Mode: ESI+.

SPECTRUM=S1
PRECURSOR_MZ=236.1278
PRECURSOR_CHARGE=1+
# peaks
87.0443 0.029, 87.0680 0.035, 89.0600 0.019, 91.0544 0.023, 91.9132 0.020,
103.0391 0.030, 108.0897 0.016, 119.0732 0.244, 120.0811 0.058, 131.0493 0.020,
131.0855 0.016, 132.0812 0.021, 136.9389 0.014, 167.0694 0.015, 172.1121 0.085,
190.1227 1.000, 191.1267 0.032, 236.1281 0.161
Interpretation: Ion C13H18NO3+, likely [M+H]+ of C13H17NO3; structure open. Class: Carboxylic acids and derivatives. Observed at 0.9 min.
Structure candidates for C13H17NO3 [M+H]+, most likely first: CC(=O)C(C)NC(Cc1ccccc1)C(=O)O (in silico): 0.19; other: 0.81
Assigned peaks: 236.1281: precursor; 190.1227: C12H16NO+ loss of CH2O2; 172.1121: C12H14N+ loss of CH2O2 + H2O; 120.0811: C8H10N+; 119.0732: C8H9N+•

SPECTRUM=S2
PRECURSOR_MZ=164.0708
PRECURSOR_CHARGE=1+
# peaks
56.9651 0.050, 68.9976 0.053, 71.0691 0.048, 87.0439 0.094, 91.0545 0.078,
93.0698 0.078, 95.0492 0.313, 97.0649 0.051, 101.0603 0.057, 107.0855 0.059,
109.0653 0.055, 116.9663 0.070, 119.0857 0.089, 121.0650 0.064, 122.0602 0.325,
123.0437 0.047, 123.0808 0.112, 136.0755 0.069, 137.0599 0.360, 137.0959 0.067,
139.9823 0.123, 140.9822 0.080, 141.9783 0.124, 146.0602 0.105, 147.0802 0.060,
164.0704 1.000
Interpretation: Composition C9H10NO2+; not identified further. Observed at 1.6 min.
Assigned peaks: 164.0704: precursor; 146.0602: C9H8NO+ loss of H2O; 137.0599: C8H9O2+ loss of HCN; 136.0755: C8H10NO+ loss of CO; 123.0437: C7H7O2+ loss of C2H3N; 122.0602: C7H8NO+ loss of C2H2O; 121.0650: C8H9O+ loss of HNCO; 109.0653: C7H9O+ loss of C2HNO; 97.0649: C6H9O+ loss of C3HNO; 95.0492: C6H7O+ loss of C3H3NO; 93.0698: C7H9+ loss of C2HNO2; 91.0545: C7H7+ loss of C2H3NO2; 87.0439: C4H7O2+ loss of C5H3N; 68.9976: C3HO2+ loss of C6H9N

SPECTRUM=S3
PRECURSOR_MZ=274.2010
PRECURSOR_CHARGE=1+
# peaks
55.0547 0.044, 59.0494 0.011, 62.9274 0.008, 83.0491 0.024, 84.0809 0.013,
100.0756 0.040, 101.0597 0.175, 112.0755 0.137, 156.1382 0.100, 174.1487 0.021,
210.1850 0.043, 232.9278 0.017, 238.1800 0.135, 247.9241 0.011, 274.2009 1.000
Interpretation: Composition C14H28NO4+; not identified further. Class: Fatty Acyls. Observed at 2.7 min.
Assigned peaks: 274.2009: precursor; 238.1800: C14H24NO2+ loss of 2 H2O; 210.1850: C13H24NO+ loss of CH2O2 + H2O; 174.1487: C9H20NO2+; 156.1382: C9H18NO+; 112.0755: C6H10NO+; 101.0597: C5H9O2+; 100.0756: C5H10NO+; 84.0809: C5H10N+; 83.0491: C5H7O+; 59.0494: C3H7O+; 55.0547: C4H7+

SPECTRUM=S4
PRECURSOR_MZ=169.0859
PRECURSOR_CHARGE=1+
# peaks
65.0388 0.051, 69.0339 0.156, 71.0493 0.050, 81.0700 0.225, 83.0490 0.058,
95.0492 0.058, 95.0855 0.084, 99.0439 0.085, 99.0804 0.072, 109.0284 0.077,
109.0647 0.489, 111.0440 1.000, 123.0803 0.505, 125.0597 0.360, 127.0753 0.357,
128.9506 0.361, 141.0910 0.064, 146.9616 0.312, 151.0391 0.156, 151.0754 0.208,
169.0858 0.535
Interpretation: Ion C9H13O3+, likely [M+H]+ of C9H12O3; structure open. Observed at 2.0 min.
Structure candidates for C9H12O3 [M+H]+, most likely first: 2-methyl-2-(2-oxopropyl)cyclopentane-1,3-dione, CC(=O)CC1(C)C(=O)CCC1=O: 0.04; 2-(3-oxobutyl)cyclopentane-1,3-dione, CC(=O)CCC1C(=O)CCC1=O: 0.04; 2-acetyl-5-methylcyclohexane-1,3-dione, CC(=O)C1C(=O)CC(C)CC1=O: 0.03; other: 0.89
Assigned peaks: 169.0858: precursor; 151.0754: C9H11O2+ loss of H2O; 141.0910: C8H13O2+ loss of CO; 127.0753: C7H11O2+ loss of C2H2O; 125.0597: C7H9O2+ loss of C2H4O; 123.0803: C8H11O+ loss of CH2O2; 111.0440: C6H7O2+ loss of C3H6O; 109.0647: C7H9O+ loss of C2H4O2; 109.0284: C6H5O2+ loss of C3H8O; 99.0804: C6H11O+ loss of C3H2O2; 99.0439: C5H7O2+ loss of C4H6O; 95.0855: C7H11+ loss of C2H2O3; 95.0492: C6H7O+ loss of C3H6O2; 83.0490: C5H7O+ loss of C4H6O2; 81.0700: C6H9+ loss of C3H4O3; 71.0493: C4H7O+ loss of C5H6O2; 69.0339: C4H5O+; 65.0388: C5H5+

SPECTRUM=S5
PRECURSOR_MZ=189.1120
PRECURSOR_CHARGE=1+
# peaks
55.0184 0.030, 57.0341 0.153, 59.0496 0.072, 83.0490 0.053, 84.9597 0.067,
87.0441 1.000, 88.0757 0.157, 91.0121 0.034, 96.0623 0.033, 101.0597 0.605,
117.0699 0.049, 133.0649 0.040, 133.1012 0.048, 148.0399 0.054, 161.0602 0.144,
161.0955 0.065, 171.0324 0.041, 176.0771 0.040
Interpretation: Composition C9H17O4+; not identified further. Observed at 0.7 min.
Assigned peaks: 117.0699: C9H9+ loss of H8O4; 101.0597: C5H9O2+ loss of C4H8O2; 87.0441: C4H7O2+; 83.0490: C5H7O+; 59.0496: C3H7O+; 57.0341: C3H5O+

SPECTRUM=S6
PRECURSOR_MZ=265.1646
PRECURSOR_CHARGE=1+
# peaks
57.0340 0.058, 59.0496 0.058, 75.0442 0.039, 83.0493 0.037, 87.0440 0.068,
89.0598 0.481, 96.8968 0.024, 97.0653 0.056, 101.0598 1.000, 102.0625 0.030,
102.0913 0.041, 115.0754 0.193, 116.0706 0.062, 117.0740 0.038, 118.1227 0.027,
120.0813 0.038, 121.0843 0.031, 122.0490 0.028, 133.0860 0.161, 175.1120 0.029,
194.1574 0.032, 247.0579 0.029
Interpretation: Composition C12H25O6+; not identified further. Class: Organooxygen compounds. Observed at 2.3 min.
Structure candidates, most likely first: 5-methoxy-2-methyloxolan-3-ol, COC1CC(O)C(C)O1 as [2M+H]+: 0.10; 4,4-Dimethoxy-2-butanone, COC(CC(C)=O)OC as [2M+H]+: 0.07; 18-Crown-6, C1COCCOCCOCCOCCOCCO1 as [M+H]+: 0.05; 4-hydroxy-5-methoxypentan-2-one, COCC(O)CC(C)=O as [2M+H]+: 0.04; other: 0.74
Assigned peaks: 133.0860: C6H13O3+; 115.0754: C6H11O2+; 101.0598: C5H9O2+; 97.0653: C6H9O+; 89.0598: C4H9O2+; 87.0440: C4H7O2+; 59.0496: C3H7O+; 57.0340: C3H5O+

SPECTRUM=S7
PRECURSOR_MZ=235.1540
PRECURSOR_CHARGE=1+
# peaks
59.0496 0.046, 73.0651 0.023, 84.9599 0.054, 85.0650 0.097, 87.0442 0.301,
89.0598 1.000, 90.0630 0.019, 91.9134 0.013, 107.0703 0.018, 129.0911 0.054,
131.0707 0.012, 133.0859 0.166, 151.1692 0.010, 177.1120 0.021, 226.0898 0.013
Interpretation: Ion C11H23O5+, likely [M+H]+ of C11H22O5; structure open. Observed at 1.9 min.
Structure candidates for C11H22O5 [M+H]+, most likely first: 2-[2-[2-(2-prop-2-enoxyethoxy)ethoxy]ethoxy]ethanol, C=CCOCCOCCOCCOCCO: 0.38; 2-[2-[2-(2-prop-1-en-2-yloxyethoxy)ethoxy]ethoxy]ethanol, C=C(C)OCCOCCOCCOCCO: 0.12; other: 0.50
Assigned peaks: 133.0859: C6H13O3+; 129.0911: C7H13O2+; 89.0598: C4H9O2+; 87.0442: C4H7O2+; 85.0650: C5H9O+; 59.0496: C3H7O+

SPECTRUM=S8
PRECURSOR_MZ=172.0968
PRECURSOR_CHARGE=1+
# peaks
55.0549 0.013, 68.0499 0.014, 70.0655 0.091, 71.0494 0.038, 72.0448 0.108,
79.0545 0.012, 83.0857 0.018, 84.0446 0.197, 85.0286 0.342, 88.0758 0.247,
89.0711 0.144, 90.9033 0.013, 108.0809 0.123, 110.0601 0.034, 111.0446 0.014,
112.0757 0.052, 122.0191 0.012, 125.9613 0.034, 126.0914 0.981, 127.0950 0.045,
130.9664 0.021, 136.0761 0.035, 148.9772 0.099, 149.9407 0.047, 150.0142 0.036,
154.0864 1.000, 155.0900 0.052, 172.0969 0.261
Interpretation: Composition C8H14NO3+; not identified further. Observed at 1.2 min.
Assigned peaks: 172.0969: precursor; 154.0864: C8H12NO2+ loss of H2O; 126.0914: C7H12NO+ loss of CH2O2; 112.0757: C6H10NO+ loss of C2H4O2; 108.0809: C7H10N+ loss of CH2O2 + H2O; 88.0758: C4H10NO+ loss of C4H4O2; 85.0286: C4H5O2+ loss of C4H9NO; 84.0446: C4H6NO+ loss of C4H8O2; 72.0448: C3H6NO+; 70.0655: C4H8N+

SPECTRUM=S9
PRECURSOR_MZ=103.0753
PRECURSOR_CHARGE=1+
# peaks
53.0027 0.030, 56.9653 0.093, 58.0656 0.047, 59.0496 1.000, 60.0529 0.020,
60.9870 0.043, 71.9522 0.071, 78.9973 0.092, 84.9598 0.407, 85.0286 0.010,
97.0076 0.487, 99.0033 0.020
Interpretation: Composition C5H11O2+; not identified further. Observed at 2.0 min.
Structure candidates, most likely first: 2-(2-Methoxyethoxy)ethanol, COCCOCCO as [M+H-H2O]+: 0.14; 2,4-Dimethyl-1,3-dioxolane, CC1COC(C)O1 as [M+H]+: 0.07; other: 0.79
Assigned peaks: 59.0496: C3H7O+ loss of C2H4O

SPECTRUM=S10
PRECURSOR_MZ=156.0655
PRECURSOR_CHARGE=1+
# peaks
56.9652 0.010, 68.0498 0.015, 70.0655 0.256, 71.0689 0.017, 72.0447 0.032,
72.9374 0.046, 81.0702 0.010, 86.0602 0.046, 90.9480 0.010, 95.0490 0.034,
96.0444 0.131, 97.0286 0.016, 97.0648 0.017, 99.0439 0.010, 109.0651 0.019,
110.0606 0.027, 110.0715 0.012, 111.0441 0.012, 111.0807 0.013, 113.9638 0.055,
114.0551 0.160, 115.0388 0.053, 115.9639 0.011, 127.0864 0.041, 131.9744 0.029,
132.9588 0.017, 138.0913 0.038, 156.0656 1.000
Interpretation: Composition C7H10NO3+; not identified further. Observed at 1.1 min.
Assigned peaks: 156.0656: precursor; 115.0388: C5H7O3+ loss of C2H3N; 114.0551: C5H8NO2+ loss of C2H2O; 111.0441: C6H7O2+ loss of CH3NO; 110.0606: C6H8NO+ loss of CH2O2; 97.0648: C6H9O+ loss of CHNO2; 97.0286: C5H5O2+ loss of C2H5NO; 96.0444: C5H6NO+ loss of C2H4O2; 95.0490: C6H7O+ loss of CH3NO2; 86.0602: C4H8NO+ loss of C3H2O2; 72.0447: C3H6NO+ loss of C4H4O2; 70.0655: C4H8N+ loss of C3H2O3; 68.0498: C4H6N+ loss of C3H4O3

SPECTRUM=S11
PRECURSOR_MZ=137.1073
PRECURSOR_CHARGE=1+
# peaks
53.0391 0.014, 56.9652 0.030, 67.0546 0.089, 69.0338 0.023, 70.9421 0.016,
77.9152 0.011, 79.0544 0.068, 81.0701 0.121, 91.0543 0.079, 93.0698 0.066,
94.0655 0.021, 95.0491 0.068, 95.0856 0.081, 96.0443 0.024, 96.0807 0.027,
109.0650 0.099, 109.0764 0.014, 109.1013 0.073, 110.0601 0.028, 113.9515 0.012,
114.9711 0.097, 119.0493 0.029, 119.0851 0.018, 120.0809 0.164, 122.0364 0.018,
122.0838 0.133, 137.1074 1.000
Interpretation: Ion C8H13N2+, likely [M+H]+ of C8H12N2; structure open. Observed at 2.5 min.
Structure candidates for C8H12N2 [M+H]+, most likely first: Cc1cc(N)c(N)cc1C: 0.07; 2,5-dimethyl-p-phenylenediamine, Cc1cc(N)c(C)cc1N: 0.06; other: 0.87
Assigned peaks: 137.1074: precursor; 122.0838: C7H10N2+•; 120.0809: C8H10N+ loss of NH3; 109.0764: C6H9N2+ loss of C2H4; 96.0807: C6H10N+ loss of C2H3N; 95.0856: C7H11+ loss of CH2N2; 94.0655: C6H8N+ loss of C2H5N; 93.0698: C7H9+ loss of CH4N2; 91.0543: C7H7+ loss of CH6N2; 81.0701: C6H9+ loss of C2H4N2; 79.0544: C6H7+ loss of C2H6N2; 67.0546: C5H7+ loss of C3H6N2; 53.0391: C4H5+ loss of C4H8N2

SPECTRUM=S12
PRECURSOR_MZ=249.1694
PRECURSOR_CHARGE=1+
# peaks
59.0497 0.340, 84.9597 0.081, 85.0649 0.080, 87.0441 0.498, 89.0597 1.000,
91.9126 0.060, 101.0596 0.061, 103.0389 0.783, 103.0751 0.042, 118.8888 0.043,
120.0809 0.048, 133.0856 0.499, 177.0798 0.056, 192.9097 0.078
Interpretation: Ion C12H25O5+, likely [M+H]+ of C12H24O5; structure open. Class: Organooxygen compounds. Observed at 2.4 min.
Structure candidates for C12H24O5 [M+H]+, most likely first: 1,4,7,10,14-pentaoxacycloheptadecane, C1COCCCOCCOCCOCCOC1: 0.06; 1,4,7,11,14-pentaoxacycloheptadecane, C1COCCOCCCOCCOCCOC1: 0.05; other: 0.89
Assigned peaks: 133.0856: C6H13O3+; 103.0751: C5H11O2+; 103.0389: C4H7O3+; 101.0596: C5H9O2+; 89.0597: C4H9O2+; 87.0441: C4H7O2+; 85.0649: C5H9O+; 59.0497: C3H7O+

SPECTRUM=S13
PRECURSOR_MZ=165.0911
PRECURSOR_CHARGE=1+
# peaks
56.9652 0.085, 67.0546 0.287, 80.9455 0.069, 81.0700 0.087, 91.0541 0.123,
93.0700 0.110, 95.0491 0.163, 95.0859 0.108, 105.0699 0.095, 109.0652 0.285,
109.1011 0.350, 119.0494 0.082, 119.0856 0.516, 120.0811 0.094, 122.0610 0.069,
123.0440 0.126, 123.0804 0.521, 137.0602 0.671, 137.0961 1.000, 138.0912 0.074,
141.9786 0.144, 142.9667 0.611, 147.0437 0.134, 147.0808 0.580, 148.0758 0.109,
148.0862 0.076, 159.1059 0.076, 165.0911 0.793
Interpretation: Composition C10H13O2+; not identified further. Observed at 1.5 min.
Assigned peaks: 165.0911: precursor; 147.0808: C10H11O+ loss of H2O; 137.0961: C9H13O+ loss of CO; 137.0602: C8H9O2+ loss of C2H4; 123.0804: C8H11O+ loss of C2H2O; 123.0440: C7H7O2+ loss of C3H6; 119.0856: C9H11+ loss of CH2O2; 119.0494: C8H7O+ loss of C2H6O; 109.1011: C8H13+ loss of C2O2; 109.0652: C7H9O+ loss of C3H4O; 105.0699: C8H9+ loss of C2H4O2; 95.0859: C7H11+ loss of C3H2O2; 95.0491: C6H7O+ loss of C4H6O; 93.0700: C7H9+ loss of C3H4O2; 91.0541: C7H7+ loss of C3H6O2; 81.0700: C6H9+ loss of C4H4O2; 67.0546: C5H7+ loss of C5H6O2

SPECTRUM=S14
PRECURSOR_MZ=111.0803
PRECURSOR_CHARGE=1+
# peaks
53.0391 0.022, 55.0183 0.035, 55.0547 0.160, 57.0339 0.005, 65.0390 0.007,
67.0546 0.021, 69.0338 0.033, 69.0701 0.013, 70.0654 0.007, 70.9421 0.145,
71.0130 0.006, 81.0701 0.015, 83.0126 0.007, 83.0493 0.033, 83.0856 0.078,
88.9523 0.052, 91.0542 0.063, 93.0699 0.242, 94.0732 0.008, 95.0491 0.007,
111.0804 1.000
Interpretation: Composition C7H11O+; not identified further. Observed at 2.4 min.
Assigned peaks: 111.0804: precursor; 93.0699: C7H9+ loss of H2O; 83.0856: C6H11+ loss of CO; 83.0493: C5H7O+ loss of C2H4; 81.0701: C6H9+ loss of CH2O; 69.0701: C5H9+ loss of C2H2O; 69.0338: C4H5O+ loss of C3H6; 67.0546: C5H7+ loss of C2H4O; 55.0547: C4H7+ loss of C3H4O; 55.0183: C3H3O+ loss of C4H8; 53.0391: C4H5+ loss of C3H6O

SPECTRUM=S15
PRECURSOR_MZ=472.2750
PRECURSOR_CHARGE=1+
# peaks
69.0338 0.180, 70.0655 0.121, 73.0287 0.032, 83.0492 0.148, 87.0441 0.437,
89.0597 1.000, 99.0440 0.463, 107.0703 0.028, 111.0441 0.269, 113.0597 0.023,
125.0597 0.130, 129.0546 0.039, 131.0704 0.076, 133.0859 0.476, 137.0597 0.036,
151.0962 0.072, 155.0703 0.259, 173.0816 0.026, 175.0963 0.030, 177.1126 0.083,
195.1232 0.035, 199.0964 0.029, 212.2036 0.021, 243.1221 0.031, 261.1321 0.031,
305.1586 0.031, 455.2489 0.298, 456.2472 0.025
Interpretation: Composition C20H42NO11+; not identified further. Observed at 2.6 min.
Assigned peaks: 455.2489: C20H39O11+ loss of NH3; 177.1126: C8H17O4+; 155.0703: C8H11O3+; 151.0962: C6H15O4+; 133.0859: C6H13O3+; 131.0704: C6H11O3+; 125.0597: C7H9O2+; 111.0441: C6H7O2+; 99.0440: C5H7O2+; 89.0597: C4H9O2+; 87.0441: C4H7O2+; 83.0492: C5H7O+; 69.0338: C4H5O+

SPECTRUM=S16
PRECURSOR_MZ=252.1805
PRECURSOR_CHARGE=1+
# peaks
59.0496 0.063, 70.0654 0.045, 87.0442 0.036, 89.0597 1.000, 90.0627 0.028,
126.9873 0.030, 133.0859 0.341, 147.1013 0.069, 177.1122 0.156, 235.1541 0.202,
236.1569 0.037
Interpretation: Composition C11H26NO5+; not identified further. Observed at 2.5 min.
Assigned peaks: 235.1541: C11H23O5+ loss of NH3; 177.1122: C8H17O4+ loss of C3H9NO; 147.1013: C7H15O3+; 133.0859: C6H13O3+; 89.0597: C4H9O2+; 59.0496: C3H7O+

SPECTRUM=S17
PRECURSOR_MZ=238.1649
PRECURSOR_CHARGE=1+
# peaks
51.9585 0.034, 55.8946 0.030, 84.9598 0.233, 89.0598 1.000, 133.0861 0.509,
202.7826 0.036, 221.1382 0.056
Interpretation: Ion C10H24NO5+, likely [M+NH4]+ of C10H20O5; structure open. Class: Organooxygen compounds. Observed at 1.8 min.
Structure candidates, most likely first: 15-Crown-5, C1COCCOCCOCCOCCO1 as [M+NH4]+: 0.46; 1,2,5,8,11-pentaoxacyclopentadecane, C1CCOOCCOCCOCCOC1 as [M+NH4]+: 0.07; 2-[2-[2-[2-(2-aminoethoxy)ethoxy]ethoxy]ethoxy]ethanol, NCCOCCOCCOCCOCCO as [M+H]+: 0.03; 2-(1,4,7,10-tetraoxacyclododec-2-yl)ethanol, OCCC1COCCOCCOCCO1 as [M+NH4]+: 0.03; other: 0.41
Assigned peaks: 221.1382: C10H21O5+ loss of NH3; 133.0861: C6H13O3+; 89.0598: C4H9O2+

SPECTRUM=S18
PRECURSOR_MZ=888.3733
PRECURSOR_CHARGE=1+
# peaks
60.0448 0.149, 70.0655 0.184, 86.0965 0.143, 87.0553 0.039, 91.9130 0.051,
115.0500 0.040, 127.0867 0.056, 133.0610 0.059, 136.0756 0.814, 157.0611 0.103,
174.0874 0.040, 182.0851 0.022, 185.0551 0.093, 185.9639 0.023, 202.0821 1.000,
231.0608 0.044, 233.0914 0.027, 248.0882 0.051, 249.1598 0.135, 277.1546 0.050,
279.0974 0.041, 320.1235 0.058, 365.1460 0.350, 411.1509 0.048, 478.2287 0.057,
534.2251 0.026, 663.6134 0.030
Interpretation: Ion C39H54N9O15+, likely [M+H]+ of C39H53N9O15; structure open. Class: Peptidomimetics. Observed at 2.6 min.
Assigned peaks: 320.1235: C15H18N3O5+; 279.0974: C13H15N2O5+; 277.1546: C15H21N2O3+; 249.1598: C14H21N2O2+; 231.0608: C8H11N2O6+; 202.0821: C7H12N3O4+; 185.0551: C7H9N2O4+; 157.0611: C6H9N2O3+; 136.0756: C8H10NO+; 133.0610: C4H9N2O3+; 127.0867: C6H11N2O+; 115.0500: C4H7N2O2+; 86.0965: C5H12N+; 70.0655: C4H8N+; 60.0448: C2H6NO+

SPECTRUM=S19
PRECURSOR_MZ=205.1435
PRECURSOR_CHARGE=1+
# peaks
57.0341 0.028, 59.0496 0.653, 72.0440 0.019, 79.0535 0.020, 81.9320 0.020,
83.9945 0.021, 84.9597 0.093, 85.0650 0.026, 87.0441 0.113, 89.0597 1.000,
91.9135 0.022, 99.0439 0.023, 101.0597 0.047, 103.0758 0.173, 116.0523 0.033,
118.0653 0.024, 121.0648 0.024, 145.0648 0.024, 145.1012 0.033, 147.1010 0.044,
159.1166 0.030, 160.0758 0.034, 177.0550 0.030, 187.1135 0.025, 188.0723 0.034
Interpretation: Composition C10H21O4+; not identified further. Observed at 2.8 min.
Structure candidates for C10H20O4 [M+H]+, most likely first: 1,4,7,11-tetraoxacyclotetradecane, C1COCCCOCCOCCOC1: 0.15; 1,4,8,11-tetraoxacyclotetradecane, C1COCCOCCCOCCOC1: 0.04; other: 0.81
Assigned peaks: 147.1010: C7H15O3+ loss of C3H6O; 103.0758: C5H11O2+; 101.0597: C5H9O2+; 89.0597: C4H9O2+; 87.0441: C4H7O2+; 59.0496: C3H7O+

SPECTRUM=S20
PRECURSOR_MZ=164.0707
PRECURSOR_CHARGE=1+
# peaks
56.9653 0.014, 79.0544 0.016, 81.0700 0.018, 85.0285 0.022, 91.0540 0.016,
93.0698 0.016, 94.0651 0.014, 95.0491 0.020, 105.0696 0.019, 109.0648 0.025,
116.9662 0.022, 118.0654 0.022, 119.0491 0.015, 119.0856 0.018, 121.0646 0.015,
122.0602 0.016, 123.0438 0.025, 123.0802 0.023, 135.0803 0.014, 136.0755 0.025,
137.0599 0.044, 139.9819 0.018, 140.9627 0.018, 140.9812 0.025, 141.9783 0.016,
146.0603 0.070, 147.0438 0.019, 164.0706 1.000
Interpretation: Composition C9H10NO2+; not identified further. Observed at 0.8 min.
Assigned peaks: 164.0706: precursor; 147.0438: C9H7O2+ loss of NH3; 146.0603: C9H8NO+ loss of H2O; 137.0599: C8H9O2+ loss of HCN; 136.0755: C8H10NO+ loss of CO; 123.0438: C7H7O2+ loss of C2H3N; 122.0602: C7H8NO+ loss of C2H2O; 121.0646: C8H9O+ loss of HNCO; 119.0491: C8H7O+ loss of CH3NO; 118.0654: C8H8N+ loss of CH2O2; 109.0648: C7H9O+ loss of C2HNO; 105.0696: C8H9+ loss of CHNO2; 95.0491: C6H7O+ loss of C3H3NO; 94.0651: C6H8N+ loss of C3H2O2; 93.0698: C7H9+ loss of C2HNO2; 91.0540: C7H7+ loss of C2H3NO2; 85.0285: C4H5O2+ loss of C5H5N; 81.0700: C6H9+ loss of C3HNO2; 79.0544: C6H7+ loss of C3H3NO2

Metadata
Species: Homo sapiens
Mass spectrometer: Q Exactive
Preparation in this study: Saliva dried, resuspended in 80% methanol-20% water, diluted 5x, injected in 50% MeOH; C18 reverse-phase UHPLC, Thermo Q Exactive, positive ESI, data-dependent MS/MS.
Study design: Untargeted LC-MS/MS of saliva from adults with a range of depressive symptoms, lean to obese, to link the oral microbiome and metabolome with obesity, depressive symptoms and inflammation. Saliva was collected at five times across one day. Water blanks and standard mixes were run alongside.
This injection: extract: 80% methanol; material: saliva; time: waking
Title: SEED - Saliva Dataset
Keywords: saliva, human, SEED
